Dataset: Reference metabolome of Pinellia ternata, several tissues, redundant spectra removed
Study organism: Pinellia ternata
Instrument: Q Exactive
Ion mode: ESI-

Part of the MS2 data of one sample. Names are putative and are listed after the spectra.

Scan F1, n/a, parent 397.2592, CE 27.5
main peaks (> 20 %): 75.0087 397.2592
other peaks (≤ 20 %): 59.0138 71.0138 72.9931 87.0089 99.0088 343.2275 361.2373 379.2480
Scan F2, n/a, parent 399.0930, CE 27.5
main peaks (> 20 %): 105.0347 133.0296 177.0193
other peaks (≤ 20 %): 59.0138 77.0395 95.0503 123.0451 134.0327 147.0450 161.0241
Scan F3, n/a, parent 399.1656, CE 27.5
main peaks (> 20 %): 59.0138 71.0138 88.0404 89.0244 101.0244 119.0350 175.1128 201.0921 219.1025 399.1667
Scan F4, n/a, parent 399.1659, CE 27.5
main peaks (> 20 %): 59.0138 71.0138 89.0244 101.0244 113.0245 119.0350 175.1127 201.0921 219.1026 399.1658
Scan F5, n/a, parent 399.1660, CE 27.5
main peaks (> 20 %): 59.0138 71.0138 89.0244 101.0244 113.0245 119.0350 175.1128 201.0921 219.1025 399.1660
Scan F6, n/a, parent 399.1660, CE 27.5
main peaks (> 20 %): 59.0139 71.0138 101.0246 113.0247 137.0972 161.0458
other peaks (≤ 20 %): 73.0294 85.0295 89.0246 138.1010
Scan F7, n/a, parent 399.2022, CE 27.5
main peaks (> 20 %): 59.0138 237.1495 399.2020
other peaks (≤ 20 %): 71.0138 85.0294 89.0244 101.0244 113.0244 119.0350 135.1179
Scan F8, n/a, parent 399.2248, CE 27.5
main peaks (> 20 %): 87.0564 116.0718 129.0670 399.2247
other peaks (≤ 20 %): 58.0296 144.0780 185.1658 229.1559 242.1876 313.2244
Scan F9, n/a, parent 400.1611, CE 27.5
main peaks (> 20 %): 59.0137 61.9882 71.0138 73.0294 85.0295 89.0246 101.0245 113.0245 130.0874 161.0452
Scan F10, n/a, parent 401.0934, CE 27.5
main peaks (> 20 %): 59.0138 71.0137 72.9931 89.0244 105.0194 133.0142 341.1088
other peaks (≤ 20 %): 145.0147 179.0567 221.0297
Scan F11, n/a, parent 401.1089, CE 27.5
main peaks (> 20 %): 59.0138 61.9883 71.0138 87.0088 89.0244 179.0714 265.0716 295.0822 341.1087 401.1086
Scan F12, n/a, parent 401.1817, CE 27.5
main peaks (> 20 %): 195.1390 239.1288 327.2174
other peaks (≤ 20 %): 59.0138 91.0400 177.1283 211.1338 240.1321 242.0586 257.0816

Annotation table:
F1 (397.2592): Likely formula C22H38O6 ([M-H]-, ion C22H37O6-).
Peaks:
59.0138 C2H3O2-
71.0138 C3H3O2-
75.0087 C2H3O3-
99.0088 C4H3O3-
397.2592 C22H37O6- (precursor)
F2 (399.0930): The ion is C17H19O11-.
Peaks:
59.0138 C2H3O2-
77.0395 C6H5-
95.0503 C6H7O-
105.0347 C7H5O-
123.0451 C7H7O2-
133.0296 C8H5O2-
161.0241 C9H5O3-
177.0193 C9H5O4-
F3 (399.1656): Likely formula C19H28O9 ([M-H]-, ion C19H27O9-). Confidence 0.99.
Peaks:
59.0138 C2H3O2-
71.0138 C3H3O2-
89.0244 C3H5O3-
101.0244 C4H5O3-
119.0350 C4H7O4-
175.1128 C12H15O-
201.0921 C13H13O2-
219.1025 C13H15O3-
399.1667 C19H27O9- (precursor)
Ranked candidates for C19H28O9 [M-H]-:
Hexose +, CC1=CC(=O)CC(C)(C)C1(O)C=CC(=O)COC1OC(CO)C(O)C(O)C1O (0.04)
CC(=O)C=CC12OC1(C)C(=O)C(OC1OC(CO)C(O)C(O)C1O)CC2(C)C (0.04)
CC(=O)C=CC1(O)C(COC2OC(CO)C(O)C(O)C2O)=CC(=O)CC1(C)C (in silico) (0.04)
something else (0.88)
F4 (399.1659): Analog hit: Benzenepentanoic acid, beta-(hexopyranosyloxy)- | O=C(O)CC(CCc1ccccc1)OC1OC(CO)C(O)C(O)C1O | [M-H]- | delta +44.0262 | +C2H4O. So [M-H]- of C19H28O9. The scaffold is a hypothesis.
Peaks:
59.0138 C2H3O2-
71.0138 C3H3O2-
89.0244 C3H5O3-
101.0244 C4H5O3-
113.0245 C5H5O3-
119.0350 C4H7O4-
175.1127 C12H15O-
201.0921 C13H13O2-
219.1026 C13H15O3-
399.1658 C19H27O9- (precursor)
F5 (399.1660): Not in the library, but it fragments like Benzenepentanoic acid, beta-(hexopyranosyloxy)- (O=C(O)CC(CCc1ccccc1)OC1OC(CO)C(O)C(O)C1O) offset by +44.0262 = +C2H4O. Likely C19H28O9, observed as [M-H]-. Treat the relationship as a lead only.
Peaks:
59.0138 C2H3O2-
71.0138 C3H3O2-
89.0244 C3H5O3-
101.0244 C4H5O3-
113.0245 C5H5O3-
119.0350 C4H7O4-
175.1128 C12H15O-
201.0921 C13H13O2-
219.1025 C13H15O3-
399.1660 C19H27O9- (precursor)
F6 (399.1660): Likely formula C19H28O9 ([M-H]-, ion C19H27O9-).
Peaks:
59.0139 C2H3O2-
71.0138 C3H3O2-
73.0294 C3H5O2-
85.0295 C4H5O2-
89.0246 C3H5O3-
101.0246 C4H5O3-
113.0247 C5H5O3-
137.0972 C9H13O-
161.0458 C6H9O5-
F7 (399.2022): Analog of Hydroxytyrosol 1-O-glucoside (OCC1OC(OCCc2ccc(O)c(O)c2)C(O)C(O)C1O); mass difference +84.0939, +C6H12. So [M-H]- of C20H32O8. Treat the relationship as a lead only.
Peaks:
59.0138 C2H3O2-
71.0138 C3H3O2-
85.0294 C4H5O2-
89.0244 C3H5O3-
101.0244 C4H5O3-
113.0244 C5H5O3-
119.0350 C4H7O4-
237.1495 C14H21O3-
399.2020 C20H31O8- (precursor)
F8 (399.2248): Likely formula C18H32N4O6 ([M-H]-, ion C18H31N4O6-). Confidence 0.99.
Peaks:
58.0296 C2H4NO-
87.0564 C3H7N2O-
116.0718 C5H10NO2-
129.0670 C5H9N2O2-
144.0780 C5H10N3O2-
185.1658 C10H21N2O-
229.1559 C11H21N2O3-
242.1876 C12H24N3O2-
313.2244 C15H29N4O3- (loss of C3H2O3)
399.2247 C18H31N4O6- (precursor)
F9 (400.1611): The ion is C18H26NO9-. Confidence 0.98.
Peaks:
59.0137 C2H3O2-
71.0138 C3H3O2-
73.0294 C3H5O2-
85.0295 C4H5O2-
89.0246 C3H5O3-
101.0245 C4H5O3-
113.0245 C5H5O3-
130.0874 C6H12NO2-
161.0452 C6H9O5-
F10 (401.0934): The ion is C13H21O14-.
Peaks:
59.0138 C2H3O2-
71.0137 C3H3O2-
72.9931 C2HO3-
89.0244 C3H5O3-
105.0194 C3H5O4-
133.0142 C4H5O5-
145.0147 C5H5O5-
179.0567 C6H11O6-
221.0297 C7H9O8-
F11 (401.1089): The ion is C17H21O11-. Confidence 0.98.
Peaks:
59.0138 C2H3O2-
71.0138 C3H3O2-
87.0088 C3H3O3-
89.0244 C3H5O3-
179.0714 C10H11O3-
265.0716 C13H13O6-
295.0822 C14H15O7-
401.1086 C17H21O11- (precursor)
F12 (401.1817): Likely formula C19H30O9 ([M-H]-, ion C19H29O9-). Confidence 0.96.
Peaks:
59.0138 C2H3O2-
91.0400 C3H7O3-
177.1283 C12H17O-
195.1390 C12H19O2-
211.1338 C12H19O3-
239.1288 C13H19O4-
